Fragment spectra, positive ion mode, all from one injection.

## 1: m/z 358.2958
# low
197.188	144.103 [C7H14NO2+]	85.102 [C6H13+]
# mid
299.225
# high
358.296 [C20H40NO4+ precursor]	85.029 [C4H5O2+]
Call: Level 3: CAR 13:0 | C20H39NO4 | [M+H]+. Elutes at 6.8 min.

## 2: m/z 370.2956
# low
312.230	191.182	144.102 [C7H14NO2+]
# mid
368.280	311.222 [C18H31O4+]
# high
370.296 [C21H40NO4+ precursor]	85.029 [C4H5O2+]
Call: Lipid: CAR 14:1 (C21H39NO4, [M+H]+). The chain is known only by its carbons and double bonds. Elutes at 6.9 min.

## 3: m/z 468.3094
# low
430.306	185.078	86.097 [C5H12N+]
# mid
450.298 [C22H45NO6P+]	429.302 [C20H46O7P+]	125.000 [C2H6O4P+]
# high
468.310 [C22H47NO7P+ precursor]	184.074 [C5H15NO4P+]	104.108 [C5H14NO+]
Call: Lipid: LPC 14:0 (C22H46NO7P, [M+H]+). Elutes at 7.1 min.

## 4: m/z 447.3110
# low
431.308	349.255 [C25H33O+]	201.163	169.088	163.148 [C12H19+]	137.061 [C8H9O2+]	123.116	95.088
# mid
423.256	385.310 [C26H41O2+]	357.275	257.232	243.208	217.191	215.181 [C16H23+]	189.168	175.149 [C13H19+]	161.130	149.134 [C11H17+]	147.119	135.118 [C10H15+]	133.101	131.087	107.086 [C8H11+]	81.070 [C6H9+]
# high
430.304	429.300 [C27H41O4+]
Call: Composition C27H43O5+; not identified further. Elutes at 7.0 min.

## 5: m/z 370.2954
# low
368.280	191.183	144.102 [C7H14NO2+]	86.034
# mid
311.224 [C18H31O4+]
# high
370.296 [C21H40NO4+ precursor]	85.029 [C4H5O2+]
Call: Level 3: CAR 14:1 | C21H39NO4 | [M+H]+. Elutes at 6.9 min.

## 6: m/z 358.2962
# low
356.276	339.271	338.279	305.236	301.209	285.098	246.147	197.191 [C13H25O+]	177.892	144.103 [C7H14NO2+]	135.119	79.057
# mid
299.223 [C17H31O4+]
# high
358.296 [C20H40NO4+ precursor]	85.029 [C4H5O2+]
Call: Lipid: CAR 13:0 (C20H39NO4, [M+H]+). Branching and the place of the chain on the backbone are not determined. Elutes at 6.8 min.

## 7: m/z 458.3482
# low
456.248	425.329	421.094	373.080	371.266	361.022	283.203	281.148	279.234 [C18H31O2+]	264.282	253.125	252.243	251.233	241.151	233.221	202.928	200.983	182.098 [C13H12N+]	173.132 [C13H17+]	161.133 [C12H17+]	153.170	153.128 [C10H17O+]	149.133 [C11H17+]	144.101	129.089	125.093	115.070	111.083	109.103	97.102 [C7H13+]	93.072	81.070 [C6H9+]
# mid
353.273 [C24H35NO+•]	315.258	85.029 [C4H5O2+]
# high
458.349 [C25H48NO6+ precursor]
Call: Fragments are those of a acylcarnitine. Mass fits CAR 18:1;O2, C25H47NO6, as [M+H]+. Elutes at 6.7 min.

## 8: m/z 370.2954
# low
311.222 [C18H31O4+]	191.182	144.103 [C7H14NO2+]
# mid
368.282
# high
370.297 [C21H40NO4+ precursor]	85.029 [C4H5O2+]
Call: acylcarnitine; CAR 14:1; C21H39NO4; [M+H]+. Elutes at 6.8 min.

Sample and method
Organism or sample type: Homo sapiens
Instrument: maXis 4G
Preparation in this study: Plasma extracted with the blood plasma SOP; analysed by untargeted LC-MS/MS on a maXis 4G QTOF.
This injection: clinical group: healthy; material: blood plasma
Project: Nobel twin study blood plasma
